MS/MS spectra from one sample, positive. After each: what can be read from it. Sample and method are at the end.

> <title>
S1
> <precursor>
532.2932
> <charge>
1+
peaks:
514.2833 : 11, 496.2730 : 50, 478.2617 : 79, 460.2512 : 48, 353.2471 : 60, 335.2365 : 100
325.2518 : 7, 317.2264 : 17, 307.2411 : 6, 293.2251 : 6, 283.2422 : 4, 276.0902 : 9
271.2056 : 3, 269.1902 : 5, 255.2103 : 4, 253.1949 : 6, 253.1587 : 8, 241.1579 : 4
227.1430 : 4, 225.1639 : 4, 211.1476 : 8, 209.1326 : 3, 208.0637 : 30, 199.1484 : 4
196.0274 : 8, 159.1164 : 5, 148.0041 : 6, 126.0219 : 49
Likely formula C26H45NO8S ([M+H]+, ion C26H46NO8S+). Class: Steroids and steroid derivatives. Confidence 0.94. Elutes at 11.1 min.
Fragment ions: 126.0219: C2H8NO3S+; 159.1164: C12H15+; 196.0274: C5H10NO5S+; 208.0637: C7H14NO4S+; 211.1476: C16H19+; 225.1639: C17H21+; 253.1587: C18H21O+; 253.1949: C19H25+; 255.2103: C19H27+; 269.1902: C19H25O+; 276.0902: C11H18NO5S+; 283.2422: C21H31+; 307.2411: C23H31+; 317.2264: C24H29+; 325.2518: C23H33O+; 335.2365: C24H31O+; 353.2471: C24H33O2+; 460.2512: C26H38NO4S+; 478.2617: C26H40NO5S+; 496.2730: C26H42NO6S+; 514.2833: C26H44NO7S+
Structure candidates for C26H45NO8S [M+H]+, most likely first: CC(CCC(=O)NCCS(=O)(=O)O)C1CCC2C3C(O)CC4C(O)C(O)CCC4(C)C3CC(O)C12C, p=0.05; CC(CCC(=O)NCCS(=O)(=O)O)C1CCC2C3C(O)C(O)C4CC(O)CCC4(C)C3CC(O)C12C (in silico), p=0.04; CC(CCC(=O)NCCS(=O)(=O)O)C1CCC2(O)C3C(O)CC4CC(O)CC(O)C4(C)C3CCC12C, p=0.04; something else, p=0.87

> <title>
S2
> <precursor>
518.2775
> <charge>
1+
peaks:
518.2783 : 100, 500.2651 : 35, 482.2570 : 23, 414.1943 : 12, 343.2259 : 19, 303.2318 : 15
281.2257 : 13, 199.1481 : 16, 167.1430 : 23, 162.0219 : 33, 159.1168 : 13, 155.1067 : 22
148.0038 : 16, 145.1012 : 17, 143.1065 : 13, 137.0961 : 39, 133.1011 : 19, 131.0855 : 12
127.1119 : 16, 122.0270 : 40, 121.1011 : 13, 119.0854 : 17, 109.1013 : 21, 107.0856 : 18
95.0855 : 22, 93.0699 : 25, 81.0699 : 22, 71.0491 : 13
Composition C25H44NO8S+; not identified further. Confidence 0.96. Elutes at 11.2 min.
Fragment ions: 71.0491: C4H7O+; 81.0699: C6H9+; 93.0699: C7H9+; 95.0855: C7H11+; 107.0856: C8H11+; 109.1013: C8H13+; 119.0854: C9H11+; 121.1011: C9H13+; 122.0270: C3H8NO2S+; 127.1119: C8H15O+; 131.0855: C10H11+; 133.1011: C10H13+; 137.0961: C9H13O+; 143.1065: C8H15O2+; 145.1012: C11H13+; 155.1067: C9H15O2+; 159.1168: C12H15+; 162.0219: C5H8NO3S+; 167.1430: C11H19O+; 199.1481: C15H19+; 281.2257: C21H29+; 303.2318: C20H31O2+; 343.2259: C22H31O3+; 414.1943: C20H32NO6S+; 482.2570: C25H40NO6S+; 518.2783: C25H44NO8S+ precursor

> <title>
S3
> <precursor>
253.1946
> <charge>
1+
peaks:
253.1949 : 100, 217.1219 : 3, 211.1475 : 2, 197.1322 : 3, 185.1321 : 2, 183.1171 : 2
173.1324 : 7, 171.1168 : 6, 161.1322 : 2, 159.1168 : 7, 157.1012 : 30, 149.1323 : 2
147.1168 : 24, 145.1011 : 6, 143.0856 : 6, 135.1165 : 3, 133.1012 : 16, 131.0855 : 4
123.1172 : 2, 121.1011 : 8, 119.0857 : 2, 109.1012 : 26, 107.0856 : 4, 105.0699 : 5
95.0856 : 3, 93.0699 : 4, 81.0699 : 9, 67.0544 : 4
Composition C19H25+; not identified further. Confidence 1.00. Elutes at 11.2 min.
Fragment ions: 67.0544: C5H7+; 81.0699: C6H9+; 93.0699: C7H9+; 95.0856: C7H11+; 105.0699: C8H9+; 107.0856: C8H11+; 109.1012: C8H13+; 119.0857: C9H11+; 121.1011: C9H13+; 123.1172: C9H15+; 131.0855: C10H11+; 133.1012: C10H13+; 135.1165: C10H15+; 143.0856: C11H11+; 145.1011: C11H13+; 147.1168: C11H15+; 149.1323: C11H17+; 157.1012: C12H13+; 159.1168: C12H15+; 161.1322: C12H17+; 171.1168: C13H15+; 173.1324: C13H17+; 183.1171: C14H15+; 185.1321: C14H17+; 197.1322: C15H17+; 211.1475: C16H19+; 253.1949: C19H25+ precursor

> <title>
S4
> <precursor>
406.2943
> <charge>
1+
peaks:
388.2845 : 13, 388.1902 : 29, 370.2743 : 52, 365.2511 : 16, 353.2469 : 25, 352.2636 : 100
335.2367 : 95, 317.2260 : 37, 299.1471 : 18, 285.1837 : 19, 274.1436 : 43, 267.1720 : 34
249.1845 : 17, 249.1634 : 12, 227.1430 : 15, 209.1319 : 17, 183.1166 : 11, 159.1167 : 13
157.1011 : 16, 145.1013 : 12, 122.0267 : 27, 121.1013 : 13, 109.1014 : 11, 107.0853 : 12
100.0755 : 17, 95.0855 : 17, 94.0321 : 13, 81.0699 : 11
Composition C24H40NO4+; not identified further. Confidence 0.98. Elutes at 11.2 min.
Fragment ions: 81.0699: C6H9+; 95.0855: C7H11+; 100.0755: C5H10NO+; 107.0853: C8H11+; 109.1014: C8H13+; 121.1013: C9H13+; 145.1013: C11H13+; 157.1011: C12H13+; 159.1167: C12H15+; 183.1166: C14H15+; 209.1319: C16H17+; 249.1845: C16H25O2+; 317.2260: C24H29+; 335.2367: C24H31O+; 352.2636: C24H34NO+; 353.2469: C24H33O2+; 370.2743: C24H36NO2+; 388.2845: C24H38NO3+
Structure candidates for C24H39NO4 [M+H]+, most likely first: CC(CCC(N)=O)C1CCC2C3C(=O)CC4CC(O)CCC4(C)C3CC(O)C12C (in silico), p=0.11; CC(CCC(N)=O)C1CCC2C3C(O)CC4CC(O)C=CC4(C)C3CC(O)C12C, p=0.10; CC(CCC(=O)O)C1CCC2C3C(O)CC4CC(N)CCC4(C)C3CC(=O)C12C, p=0.10; something else, p=0.69

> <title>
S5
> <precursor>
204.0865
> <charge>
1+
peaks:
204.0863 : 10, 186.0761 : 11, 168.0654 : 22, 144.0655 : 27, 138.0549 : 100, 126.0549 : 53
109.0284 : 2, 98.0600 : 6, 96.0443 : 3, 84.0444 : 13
Composition C8H14NO5+; not identified further. Confidence 1.00. Elutes at 11.2 min.
Fragment ions: 84.0444: C4H6NO+; 98.0600: C5H8NO+; 126.0549: C6H8NO2+; 138.0549: C7H8NO2+; 144.0655: C6H10NO3+; 168.0654: C8H10NO3+; 186.0761: C8H12NO4+; 204.0863: C8H14NO5+ precursor

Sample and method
Species: Homo sapiens
This injection: method: LC-MS/MS positive, data-dependent MS2 setting IE0; material: meconium
Study: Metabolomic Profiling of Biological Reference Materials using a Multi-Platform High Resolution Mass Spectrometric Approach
